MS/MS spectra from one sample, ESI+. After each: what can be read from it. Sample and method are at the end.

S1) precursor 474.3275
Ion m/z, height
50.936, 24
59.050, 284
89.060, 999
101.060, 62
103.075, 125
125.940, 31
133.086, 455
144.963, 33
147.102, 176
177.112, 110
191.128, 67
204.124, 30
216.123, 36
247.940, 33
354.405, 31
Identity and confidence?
Ion C21H48NO10+, likely [M+NH4]+ of C21H44O10; structure open. Class: Organooxygen compounds. (p = 0.99). Retention 3.3 min.
Peak assignments: 59.050: C3H7O+; 89.060: C4H9O2+; 101.060: C5H9O2+; 103.075: C5H11O2+; 133.086: C6H13O3+; 147.102: C7H15O3+; 177.112: C8H17O4+; 191.128: C9H19O4+
Ranked candidates for C21H44O10 [M+NH4]+: 0.12 CCOCCOCCOCCOCCOCCOCCOCCOCCOCCOC; 0.88 something else

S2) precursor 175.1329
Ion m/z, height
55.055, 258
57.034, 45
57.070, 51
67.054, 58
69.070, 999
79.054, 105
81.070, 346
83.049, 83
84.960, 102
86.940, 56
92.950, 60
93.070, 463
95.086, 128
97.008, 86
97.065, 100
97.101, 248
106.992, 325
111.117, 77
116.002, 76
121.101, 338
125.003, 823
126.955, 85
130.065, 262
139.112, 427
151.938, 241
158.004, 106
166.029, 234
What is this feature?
Ion C9H19O3+, likely [M+H]+ of C9H18O3; structure open. (p = 0.98). Retention 3.3 min.
Peak assignments: 55.055: C4H7+; 57.034: C3H5O+; 57.070: C4H9+; 67.054: C5H7+; 69.070: C5H9+; 79.054: C6H7+ loss of C3H12O3; 81.070: C6H9+ loss of C3H10O3; 83.049: C5H7O+ loss of C4H12O2; 93.070: C7H9+ loss of C2H10O3; 95.086: C7H11+ loss of C2H8O3; 97.065: C6H9O+ loss of C3H10O2; 97.101: C7H13+ loss of C2H6O3; 111.117: C8H15+ loss of CH2O2 + H2O; 121.101: C9H13+ loss of 3 H2O; 139.112: C9H15O+ loss of 2 H2O

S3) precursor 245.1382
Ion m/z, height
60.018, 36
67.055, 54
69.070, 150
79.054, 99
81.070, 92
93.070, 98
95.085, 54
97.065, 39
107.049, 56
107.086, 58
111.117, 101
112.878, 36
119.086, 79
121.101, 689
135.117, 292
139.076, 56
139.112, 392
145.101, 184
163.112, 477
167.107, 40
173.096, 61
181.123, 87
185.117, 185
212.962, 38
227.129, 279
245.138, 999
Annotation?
Ion C12H21O5+, likely [M+H]+ of C12H20O5; structure open. (p = 0.92). Retention 3.3 min.
Peak assignments: 67.055: C5H7+; 69.070: C5H9+; 79.054: C6H7+; 81.070: C6H9+; 93.070: C7H9+; 95.085: C7H11+; 97.065: C6H9O+; 107.049: C7H7O+; 107.086: C8H11+; 111.117: C8H15+; 119.086: C9H11+; 121.101: C9H13+; 135.117: C10H15+; 139.076: C8H11O2+; 139.112: C9H15O+; 145.101: C11H13+; 163.112: C11H15O+ loss of CH6O4; 167.107: C10H15O2+ loss of C2H6O3; 173.096: C12H13O+ loss of H8O4; 181.123: C11H17O2+ loss of CH2O2 + H2O; 185.117: C10H17O3+ loss of C2H4O2; 245.138: C12H21O5+ (precursor)
Ranked candidates for C12H20O5 [M+H]+: 0.09 Pandangolide 1a, CC1CCCCCC(O)C(=O)C(O)CC(=O)O1; 0.05 6-[5-(carboxymethyl)oxolan-2-yl]hexanoic acid, O=C(O)CCCCCC1CCC(CC(=O)O)O1; 0.03 O=C(O)CCCCCCCC1OC(=O)CC1O; 0.83 something else

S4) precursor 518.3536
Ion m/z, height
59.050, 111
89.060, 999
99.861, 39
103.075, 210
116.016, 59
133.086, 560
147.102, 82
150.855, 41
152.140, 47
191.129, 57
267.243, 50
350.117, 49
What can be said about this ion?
Ion C23H52NO11+, likely [M+NH4]+ of C23H48O11; structure open. Class: Organooxygen compounds. (p = 0.94). Retention 3.3 min.
Peak assignments: 59.050: C3H7O+; 89.060: C4H9O2+; 103.075: C5H11O2+; 133.086: C6H13O3+; 147.102: C7H15O3+; 191.129: C9H19O4+

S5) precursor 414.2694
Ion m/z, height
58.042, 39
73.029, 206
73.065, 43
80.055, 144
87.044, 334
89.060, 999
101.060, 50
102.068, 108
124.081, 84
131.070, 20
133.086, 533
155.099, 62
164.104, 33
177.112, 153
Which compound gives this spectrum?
The ion is C18H40NO9+. (p = 0.99). Retention 3.4 min.
Peak assignments: 73.029: C3H5O2+; 73.065: C4H9O+; 87.044: C4H7O2+; 89.060: C4H9O2+; 101.060: C5H9O2+; 133.086: C6H13O3+; 177.112: C8H17O4+
Ranked candidates: 0.45 C=COCCOCCOCCOCCOCCOCCOCCOCCO as [M+NH4]+; 0.21 NCCOCCOCCOCCOCCOCCOCCOCCOCCO as [M+H]+; 0.04 CCCC(=O)OCCOCCOCCOCCOCCOCCOCCO as [M+NH4]+; 0.30 something else

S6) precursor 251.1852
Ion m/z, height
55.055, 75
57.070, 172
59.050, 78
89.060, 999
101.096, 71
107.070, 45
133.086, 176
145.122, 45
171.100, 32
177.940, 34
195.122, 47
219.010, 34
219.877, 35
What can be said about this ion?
Tetraethyleneglycol monobutyl ether, C12H26O5, [M+H]+, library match (level 2). SMILES C(CO)OCCOCCOCCOCCCC. Retention 3.4 min.
Peak assignments: 55.055: C4H7+; 57.070: C4H9+; 59.050: C3H7O+; 89.060: C4H9O2+; 101.096: C6H13O+; 107.070: C4H11O3+; 133.086: C6H13O3+; 145.122: C8H17O2+; 195.122: C8H19O5+ loss of C4H8

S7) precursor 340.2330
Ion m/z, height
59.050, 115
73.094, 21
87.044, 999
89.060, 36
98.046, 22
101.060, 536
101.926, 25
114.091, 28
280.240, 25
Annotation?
Ion C15H34NO7+, likely [M+NH4]+ of C15H30O7; structure open. (p = 0.98). Retention 3.4 min.
Peak assignments: 59.050: C3H7O+; 87.044: C4H7O2+; 101.060: C5H9O2+

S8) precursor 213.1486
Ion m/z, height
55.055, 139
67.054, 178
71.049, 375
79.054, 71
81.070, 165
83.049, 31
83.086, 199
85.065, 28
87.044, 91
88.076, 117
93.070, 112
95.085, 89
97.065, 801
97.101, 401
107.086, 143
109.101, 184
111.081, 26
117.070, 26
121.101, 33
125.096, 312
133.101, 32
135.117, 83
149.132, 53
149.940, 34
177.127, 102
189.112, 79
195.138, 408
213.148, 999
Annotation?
The ion is C12H21O3+. (p = 1.00). Retention 3.4 min.
Peak assignments: 55.055: C4H7+; 67.054: C5H7+; 71.049: C4H7O+; 79.054: C6H7+; 81.070: C6H9+; 83.086: C6H11+; 87.044: C4H7O2+; 93.070: C7H9+; 95.085: C7H11+; 97.065: C6H9O+; 97.101: C7H13+; 107.086: C8H11+; 109.101: C8H13+; 121.101: C9H13+ loss of C3H8O3; 125.096: C8H13O+ loss of C4H8O2; 133.101: C10H13+ loss of C2H8O3; 135.117: C10H15+ loss of C2H6O3; 149.132: C11H17+ loss of CH2O2 + H2O; 177.127: C12H17O+ loss of 2 H2O; 195.138: C12H19O2+ loss of H2O; 213.148: C12H21O3+ (precursor)

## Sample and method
Organism or sample type: Homo sapiens
Acquired on: Q Exactive
Preparation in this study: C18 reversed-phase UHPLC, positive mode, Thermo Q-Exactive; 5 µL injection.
Run details: time: 10:00; method: C18 reversed-phase, positive mode, Q Exactive
Data set: SEED - - part 1 Jan 2018
